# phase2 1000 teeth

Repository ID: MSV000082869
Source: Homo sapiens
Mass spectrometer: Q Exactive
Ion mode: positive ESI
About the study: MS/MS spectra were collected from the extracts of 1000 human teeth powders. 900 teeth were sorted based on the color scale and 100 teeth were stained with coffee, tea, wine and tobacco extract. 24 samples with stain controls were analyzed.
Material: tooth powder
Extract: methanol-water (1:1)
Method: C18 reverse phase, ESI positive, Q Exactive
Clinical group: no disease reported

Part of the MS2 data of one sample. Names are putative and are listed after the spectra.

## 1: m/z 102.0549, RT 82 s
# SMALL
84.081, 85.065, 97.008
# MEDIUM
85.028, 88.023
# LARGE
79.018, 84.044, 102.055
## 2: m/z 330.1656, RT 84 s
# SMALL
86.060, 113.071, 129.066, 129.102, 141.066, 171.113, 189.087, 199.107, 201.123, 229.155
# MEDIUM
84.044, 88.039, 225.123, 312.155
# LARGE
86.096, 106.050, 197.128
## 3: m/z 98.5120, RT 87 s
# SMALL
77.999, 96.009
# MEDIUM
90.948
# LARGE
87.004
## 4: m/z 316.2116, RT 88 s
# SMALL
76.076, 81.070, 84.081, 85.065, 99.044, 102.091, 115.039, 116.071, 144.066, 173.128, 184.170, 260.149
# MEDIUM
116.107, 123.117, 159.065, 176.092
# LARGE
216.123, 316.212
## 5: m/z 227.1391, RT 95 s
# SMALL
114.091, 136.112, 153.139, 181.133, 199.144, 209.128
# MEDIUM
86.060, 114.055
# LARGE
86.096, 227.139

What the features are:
1 (102.0549): Likely formula C4H7NO2 ([M+H]+, ion C4H8NO2+). Estimated probability 0.99.
Possible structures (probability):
- .gamma.-Amino-.beta.-hydroxybutyric acid, NCC(O)CC(=O)O as [M+H-H2O]+, p=19%
- 4-aminobut-2-enoic acid, NCC=CC(=O)O as [M+H]+, p=4%
- 3-iminobutanoic acid, CC(=N)CC(=O)O as [M+H]+, p=3%
- something else, p=74%
Peaks:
- 102.055 C4H8NO2+ precursor
- 85.028 C4H5O2+ (loss of NH3)
- 84.044 C4H6NO+ (loss of H2O)
2 (330.1656): Ion formula C14H24N3O6+; adduct and structure open.
Possible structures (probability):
- Glu-Leu-Ser, CC(C)CC(NC(=O)C(N)CCC(=O)O)C(=O)NC(CO)C(=O)O as [M+H-H2O]+, p=12%
- CC(C)CC(NC(=O)C1CCC(=O)N1)C(=O)NC(CO)C(=O)O as [M+H]+ (in silico), p=7%
- Glu-Ile-Ser, CCC(C)C(NC(=O)C(N)CCC(=O)O)C(=O)NC(CO)C(=O)O as [M+H-H2O]+, p=4%
- something else, p=77%
Peaks:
- 312.155 C14H22N3O5+ (loss of H2O)
- 229.155 C11H21N2O3+
- 225.123 C11H17N2O3+
- 197.128 C10H17N2O2+
- 189.087 C7H13N2O4+
- 141.066 C6H9N2O2+
- 129.066 C5H9N2O2+
- 106.050 C3H8NO3+
- 88.039 C3H6NO2+
- 86.096 C5H12N+
- 86.060 C4H8NO+
- 84.044 C4H6NO+
3 (98.5120): Not annotated.
4 (316.2116): Ion formula C16H30NO5+; adduct and structure open. Estimated probability 1.00.
Peaks:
- 316.212 C16H30NO5+ precursor
- 216.123 C10H18NO4+
- 176.092 C7H14NO4+
- 159.065 C7H11O4+
- 123.117 C9H15+
- 116.107 C6H14NO+
- 116.071 C5H10NO2+
- 115.039 C5H7O3+
- 102.091 C5H12NO+
- 99.044 C5H7O2+
- 85.065 C5H9O+
- 84.081 C5H10N+
- 81.070 C6H9+
5 (227.1391): Likely formula C11H18N2O3 ([M+H]+, ion C11H19N2O3+). Estimated probability 0.97.
Possible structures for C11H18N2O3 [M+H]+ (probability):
- CC(C)CC1NC(=O)C2C(O)CCN2C1=O, p=27%
- cyclo(L-Leu-L-4-Hyp), CC(C)CC1NC(=O)C2CC(O)CN2C1=O, p=12%
- cyclo(2-Hydroxy-Pro-Leu), CC(C)CC1NC(=O)C2(O)CCCN2C1=O, p=9%
- CCC(C)C1NC(=O)C2C(O)CCN2C1=O, p=6%
- CC(C)CC1N=C(O)C2CCC(O)N2C1=O, p=6%
- something else, p=40%
Peaks:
- 227.139 C11H19N2O3+ precursor
- 199.144 C10H19N2O2+ (loss of CO)
- 181.133 C10H17N2O+ (loss of CH2O2)
- 153.139 C9H17N2+ (loss of C2H2O3)
- 136.112 C9H14N+ (loss of C2H5NO3)
- 114.091 C6H12NO+
- 114.055 C5H8NO2+
- 86.096 C5H12N+
- 86.060 C4H8NO+
